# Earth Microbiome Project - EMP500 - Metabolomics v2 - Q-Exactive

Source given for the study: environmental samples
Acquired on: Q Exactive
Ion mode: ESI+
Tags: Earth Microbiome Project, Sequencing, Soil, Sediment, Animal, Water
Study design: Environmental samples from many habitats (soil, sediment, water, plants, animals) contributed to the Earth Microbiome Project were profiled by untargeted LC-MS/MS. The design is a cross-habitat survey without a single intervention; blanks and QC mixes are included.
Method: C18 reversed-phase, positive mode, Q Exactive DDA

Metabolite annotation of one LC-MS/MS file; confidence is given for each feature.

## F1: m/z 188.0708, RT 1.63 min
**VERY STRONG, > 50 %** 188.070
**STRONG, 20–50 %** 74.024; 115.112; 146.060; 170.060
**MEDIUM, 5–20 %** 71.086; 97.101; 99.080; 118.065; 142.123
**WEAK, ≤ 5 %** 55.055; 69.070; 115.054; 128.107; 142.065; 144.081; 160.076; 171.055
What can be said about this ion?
Ion formula C11H10NO2+; adduct and structure open. Estimated probability 0.99.
Peak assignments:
- 74.024 C2H4NO2+
- 118.065 C8H8N+ (loss of C3H2O2)
- 142.065 C10H8N+ (loss of CH2O2)
- 144.081 C10H10N+ (loss of CO2)
- 146.060 C9H8NO+ (loss of C2H2O)
- 160.076 C10H10NO+ (loss of CO)
- 170.060 C11H8NO+ (loss of H2O)
- 188.070 precursor

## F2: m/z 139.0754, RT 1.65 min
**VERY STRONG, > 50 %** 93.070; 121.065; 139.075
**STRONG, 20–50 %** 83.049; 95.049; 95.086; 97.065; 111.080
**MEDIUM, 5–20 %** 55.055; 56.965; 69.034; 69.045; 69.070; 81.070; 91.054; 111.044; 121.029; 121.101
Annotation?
Ion formula C8H11O2+; adduct and structure open. Estimated probability 1.00.
Peak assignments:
- 55.055 C4H7+ (loss of C4H4O2)
- 69.034 C4H5O+ (loss of C4H6O)
- 69.070 C5H9+ (loss of C3H2O2)
- 81.070 C6H9+ (loss of C2H2O2)
- 83.049 C5H7O+ (loss of C3H4O)
- 91.054 C7H7+ (loss of CH4O2)
- 93.070 C7H9+ (loss of CH2O2)
- 95.049 C6H7O+ (loss of C2H4O)
- 95.086 C7H11+ (loss of CO2)
- 97.065 C6H9O+ (loss of C2H2O)
- 111.044 C6H7O2+ (loss of C2H4)
- 111.080 C7H11O+ (loss of CO)
- 121.065 C8H9O+ (loss of H2O)
- 139.075 precursor

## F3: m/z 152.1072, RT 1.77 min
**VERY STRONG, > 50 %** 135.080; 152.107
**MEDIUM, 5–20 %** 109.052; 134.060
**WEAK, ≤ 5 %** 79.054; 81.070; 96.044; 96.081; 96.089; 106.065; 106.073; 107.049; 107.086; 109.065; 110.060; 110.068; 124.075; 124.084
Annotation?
Ion formula C9H14NO+; adduct and structure open. Estimated probability 1.00.
Peak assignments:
- 96.044 C5H6NO+ (loss of C4H8)
- 107.049 C7H7O+ (loss of C2H7N)
- 110.060 C6H8NO+ (loss of C3H6)
- 124.075 C7H10NO+ (loss of C2H4)
- 135.080 C9H11O+ (loss of NH3)
- 152.107 precursor

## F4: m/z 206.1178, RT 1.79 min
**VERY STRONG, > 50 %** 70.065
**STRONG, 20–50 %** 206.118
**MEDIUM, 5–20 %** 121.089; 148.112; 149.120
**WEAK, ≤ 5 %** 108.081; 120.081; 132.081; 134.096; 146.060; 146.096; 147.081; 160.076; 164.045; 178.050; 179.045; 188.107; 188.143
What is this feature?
Ion C12H16NO2+, likely [M+H]+ of C12H15NO2; structure open. Estimated probability 0.85.
Peak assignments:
- 70.065 C4H8N+
- 134.096 C9H12N+ (loss of C3H4O2)
- 148.112 C10H14N+ (loss of C2H2O2)
- 206.118 precursor

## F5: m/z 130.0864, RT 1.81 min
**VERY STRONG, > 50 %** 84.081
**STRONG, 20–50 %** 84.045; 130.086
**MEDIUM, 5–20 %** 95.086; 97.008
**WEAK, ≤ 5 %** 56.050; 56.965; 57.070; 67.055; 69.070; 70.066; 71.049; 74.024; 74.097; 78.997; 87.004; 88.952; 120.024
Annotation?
Tentative: Pipecolic acid (C6H11NO2, [M+H]+), O=C(O)C1CCCCN1, or a close isomer. Ambiguous: cycloleucine (NC1(C(=O)O)CCCC1) fits too. Class: Organic acids and derivatives > Carboxylic acids and derivatives.
Peak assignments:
- 56.050 C3H6N+ (loss of C3H6O2)
- 57.070 C4H9+ (loss of C2H3NO2)
- 74.097 C4H12N+ (loss of C2O2)
- 84.045 C4H6NO+ (loss of C2H6O)
- 84.081 C5H10N+ (loss of CH2O2)
- 130.086 precursor
